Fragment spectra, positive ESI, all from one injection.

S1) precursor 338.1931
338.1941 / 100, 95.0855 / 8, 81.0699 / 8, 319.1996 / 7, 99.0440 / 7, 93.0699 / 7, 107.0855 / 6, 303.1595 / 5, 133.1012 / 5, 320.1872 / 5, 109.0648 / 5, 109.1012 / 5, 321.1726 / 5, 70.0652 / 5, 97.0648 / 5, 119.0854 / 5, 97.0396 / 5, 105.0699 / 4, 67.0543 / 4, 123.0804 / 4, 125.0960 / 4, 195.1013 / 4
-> Ion formula C16H29NNaO5+; adduct and structure open. Another ion of the same compound would help confirm this. Retention time: 4.6 min.
Peak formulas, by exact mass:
  m/z 67.0543 C5H7+
  m/z 70.0652 C4H8N+
  m/z 81.0699 C6H9+
  m/z 93.0699 C7H9+
  m/z 95.0855 C7H11+
  m/z 97.0648 C6H9O+
  m/z 99.0440 C5H7O2+
  m/z 105.0699 C8H9+
  m/z 107.0855 C8H11+
  m/z 109.0648 C7H9O+
  m/z 109.1012 C8H13+
  m/z 119.0854 C9H11+
  m/z 123.0804 C8H11O+
  m/z 125.0960 C8H13O+
  m/z 133.1012 C10H13+
  m/z 195.1013 C11H15O3+
  m/z 338.1941 C16H29NNaO5+ (precursor)

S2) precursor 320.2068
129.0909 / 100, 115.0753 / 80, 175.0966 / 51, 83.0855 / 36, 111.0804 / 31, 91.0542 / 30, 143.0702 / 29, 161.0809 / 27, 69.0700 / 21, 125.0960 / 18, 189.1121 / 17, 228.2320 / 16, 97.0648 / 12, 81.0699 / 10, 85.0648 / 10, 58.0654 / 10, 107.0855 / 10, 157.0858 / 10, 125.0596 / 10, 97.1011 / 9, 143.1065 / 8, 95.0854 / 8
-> Ion formula C15H30NO6+; adduct and structure open. Retention time: 4.6 min.
Peak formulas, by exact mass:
  m/z 69.0700 C5H9+
  m/z 81.0699 C6H9+
  m/z 83.0855 C6H11+
  m/z 85.0648 C5H9O+
  m/z 91.0542 C7H7+
  m/z 95.0854 C7H11+
  m/z 97.0648 C6H9O+
  m/z 97.1011 C7H13+
  m/z 107.0855 C8H11+
  m/z 111.0804 C7H11O+
  m/z 115.0753 C6H11O2+
  m/z 125.0596 C7H9O2+
  m/z 125.0960 C8H13O+
  m/z 129.0909 C7H13O2+
  m/z 143.0702 C7H11O3+
  m/z 143.1065 C8H15O2+
  m/z 157.0858 C8H13O3+
  m/z 161.0809 C7H13O4+
  m/z 175.0966 C8H15O4+
  m/z 189.1121 C9H17O4+

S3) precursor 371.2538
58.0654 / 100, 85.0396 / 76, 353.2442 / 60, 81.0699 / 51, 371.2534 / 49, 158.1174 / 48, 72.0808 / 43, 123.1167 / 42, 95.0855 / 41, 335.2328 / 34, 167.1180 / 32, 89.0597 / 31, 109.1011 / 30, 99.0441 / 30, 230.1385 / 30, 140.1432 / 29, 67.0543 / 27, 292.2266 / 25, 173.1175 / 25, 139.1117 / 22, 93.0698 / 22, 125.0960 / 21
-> Ion formula probably C19H35N2O5+. Retention time: 4.6 min.
Peak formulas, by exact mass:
  m/z 58.0654 C3H8N+
  m/z 67.0543 C5H7+
  m/z 72.0808 C4H10N+
  m/z 81.0699 C6H9+
  m/z 85.0396 C3H5N2O+
  m/z 93.0698 C7H9+
  m/z 95.0855 C7H11+
  m/z 99.0441 C5H7O2+
  m/z 109.1011 C8H13+
  m/z 123.1167 C9H15+
  m/z 125.0960 C8H13O+
  m/z 139.1117 C9H15O+
  m/z 140.1432 C9H18N+
  m/z 158.1174 C8H16NO2+
  m/z 167.1180 C9H15N2O+
  m/z 173.1175 C9H17O3+
  m/z 230.1385 C11H20NO4+
  m/z 292.2266 C18H30NO2+ (loss of CH5NO3)
  m/z 335.2328 C19H31N2O3+ (loss of 2 H2O)
  m/z 353.2442 C19H33N2O4+ (loss of H2O)
  m/z 371.2534 C19H35N2O5+ (precursor)

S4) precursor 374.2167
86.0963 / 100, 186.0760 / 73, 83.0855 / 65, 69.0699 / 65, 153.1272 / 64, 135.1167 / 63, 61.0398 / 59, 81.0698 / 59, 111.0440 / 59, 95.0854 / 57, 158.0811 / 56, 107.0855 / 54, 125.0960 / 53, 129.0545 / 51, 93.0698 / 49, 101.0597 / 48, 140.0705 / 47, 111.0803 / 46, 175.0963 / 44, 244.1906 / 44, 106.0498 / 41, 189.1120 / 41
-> Ion formula probably C18H32NO7+. Retention time: 4.7 min.
Peak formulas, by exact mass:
  m/z 69.0699 C5H9+
  m/z 81.0698 C6H9+
  m/z 83.0855 C6H11+
  m/z 86.0963 C5H12N+
  m/z 93.0698 C7H9+
  m/z 95.0854 C7H11+
  m/z 101.0597 C5H9O2+
  m/z 106.0498 C3H8NO3+
  m/z 107.0855 C8H11+
  m/z 111.0440 C6H7O2+
  m/z 111.0803 C7H11O+
  m/z 125.0960 C8H13O+
  m/z 129.0545 C6H9O3+
  m/z 135.1167 C10H15+
  m/z 140.0705 C7H10NO2+
  m/z 153.1272 C10H17O+
  m/z 158.0811 C7H12NO3+
  m/z 175.0963 C8H15O4+
  m/z 186.0760 C8H12NO4+
  m/z 189.1120 C9H17O4+
  m/z 244.1906 C13H26NO3+

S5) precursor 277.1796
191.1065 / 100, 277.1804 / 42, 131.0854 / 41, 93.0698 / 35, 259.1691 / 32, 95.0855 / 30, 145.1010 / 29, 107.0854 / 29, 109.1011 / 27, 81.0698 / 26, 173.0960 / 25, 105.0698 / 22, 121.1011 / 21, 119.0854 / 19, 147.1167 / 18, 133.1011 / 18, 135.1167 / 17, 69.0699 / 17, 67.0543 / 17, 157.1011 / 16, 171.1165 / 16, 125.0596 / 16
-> Ion formula C17H25O3+; adduct and structure open. Retention time: 4.7 min.
Peak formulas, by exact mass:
  m/z 67.0543 C5H7+
  m/z 69.0699 C5H9+
  m/z 81.0698 C6H9+
  m/z 93.0698 C7H9+
  m/z 95.0855 C7H11+
  m/z 105.0698 C8H9+
  m/z 107.0854 C8H11+
  m/z 109.1011 C8H13+
  m/z 119.0854 C9H11+
  m/z 121.1011 C9H13+
  m/z 125.0596 C7H9O2+
  m/z 131.0854 C10H11+
  m/z 133.1011 C10H13+
  m/z 135.1167 C10H15+
  m/z 145.1010 C11H13+
  m/z 147.1167 C11H15+
  m/z 157.1011 C12H13+
  m/z 171.1165 C13H15+
  m/z 173.0960 C12H13O+
  m/z 191.1065 C12H15O2+ (loss of C5H10O)
  m/z 259.1691 C17H23O2+ (loss of H2O)
  m/z 277.1804 C17H25O3+ (precursor)

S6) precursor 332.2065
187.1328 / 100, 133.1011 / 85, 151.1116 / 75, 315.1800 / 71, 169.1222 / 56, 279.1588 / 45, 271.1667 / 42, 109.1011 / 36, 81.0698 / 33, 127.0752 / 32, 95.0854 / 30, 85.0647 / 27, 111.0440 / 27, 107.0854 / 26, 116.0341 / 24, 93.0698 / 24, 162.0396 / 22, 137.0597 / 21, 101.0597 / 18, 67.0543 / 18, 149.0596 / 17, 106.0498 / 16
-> Ion formula C16H30NO6+; adduct and structure open. Retention time: 4.7 min.
Peak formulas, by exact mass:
  m/z 67.0543 C5H7+
  m/z 81.0698 C6H9+
  m/z 85.0647 C5H9O+
  m/z 93.0698 C7H9+
  m/z 95.0854 C7H11+
  m/z 101.0597 C5H9O2+
  m/z 107.0854 C8H11+
  m/z 109.1011 C8H13+
  m/z 111.0440 C6H7O2+
  m/z 127.0752 C7H11O2+
  m/z 133.1011 C10H13+
  m/z 137.0597 C8H9O2+
  m/z 149.0596 C9H9O2+
  m/z 151.1116 C10H15O+
  m/z 162.0396 C5H8NO5+
  m/z 169.1222 C10H17O2+
  m/z 187.1328 C10H19O3+
  m/z 279.1588 C16H23O4+ (loss of 2 H2O + NH3)
  m/z 315.1800 C16H27O6+ (loss of NH3)

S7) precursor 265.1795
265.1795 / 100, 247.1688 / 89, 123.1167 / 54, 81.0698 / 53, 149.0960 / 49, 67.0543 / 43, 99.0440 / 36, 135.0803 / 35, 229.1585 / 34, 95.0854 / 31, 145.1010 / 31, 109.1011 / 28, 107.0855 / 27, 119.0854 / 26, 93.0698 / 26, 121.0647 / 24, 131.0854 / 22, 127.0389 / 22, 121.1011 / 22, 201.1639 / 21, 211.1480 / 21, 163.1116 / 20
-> Ion formula C16H25O3+; adduct and structure open. Retention time: 4.7 min.
Peak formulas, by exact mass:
  m/z 67.0543 C5H7+
  m/z 81.0698 C6H9+
  m/z 93.0698 C7H9+
  m/z 95.0854 C7H11+
  m/z 99.0440 C5H7O2+
  m/z 107.0855 C8H11+
  m/z 109.1011 C8H13+
  m/z 119.0854 C9H11+
  m/z 121.0647 C8H9O+
  m/z 121.1011 C9H13+
  m/z 123.1167 C9H15+
  m/z 127.0389 C6H7O3+
  m/z 131.0854 C10H11+
  m/z 135.0803 C9H11O+
  m/z 145.1010 C11H13+
  m/z 149.0960 C10H13O+
  m/z 163.1116 C11H15O+
  m/z 201.1639 C15H21+ (loss of CH2O2 + H2O)
  m/z 211.1480 C16H19+ (loss of 3 H2O)
  m/z 229.1585 C16H21O+ (loss of 2 H2O)
  m/z 247.1688 C16H23O2+ (loss of H2O)
  m/z 265.1795 C16H25O3+ (precursor)

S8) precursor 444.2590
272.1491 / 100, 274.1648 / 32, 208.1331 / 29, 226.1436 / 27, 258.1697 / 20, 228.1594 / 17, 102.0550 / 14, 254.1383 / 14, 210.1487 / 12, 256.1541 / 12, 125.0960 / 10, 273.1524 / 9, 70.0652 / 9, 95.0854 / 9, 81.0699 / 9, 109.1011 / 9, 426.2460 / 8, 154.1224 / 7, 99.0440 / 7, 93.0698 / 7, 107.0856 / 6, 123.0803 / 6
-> Ion formula probably C22H38NO8+. Retention time: 4.7 min.
Peak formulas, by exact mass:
  m/z 70.0652 C4H8N+
  m/z 81.0699 C6H9+
  m/z 93.0698 C7H9+
  m/z 95.0854 C7H11+
  m/z 99.0440 C5H7O2+
  m/z 102.0550 C4H8NO2+
  m/z 107.0856 C8H11+
  m/z 109.1011 C8H13+
  m/z 123.0803 C8H11O+
  m/z 125.0960 C8H13O+
  m/z 154.1224 C9H16NO+
  m/z 208.1331 C12H18NO2+
  m/z 210.1487 C12H20NO2+
  m/z 226.1436 C12H20NO3+
  m/z 228.1594 C12H22NO3+
  m/z 254.1383 C13H20NO4+
  m/z 256.1541 C13H22NO4+
  m/z 258.1697 C13H24NO4+
  m/z 272.1491 C13H22NO5+
  m/z 274.1648 C13H24NO5+

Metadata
Source given for the study: built environment
Mass spectrometer: Q Exactive
Method: C18 positive ESI Q Exactive Plus
Surface location: door_handle_lab
Setting: research building
Extract: 50% ethanol
Material: metal surface swab
Title: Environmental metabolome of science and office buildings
Keywords: built environment
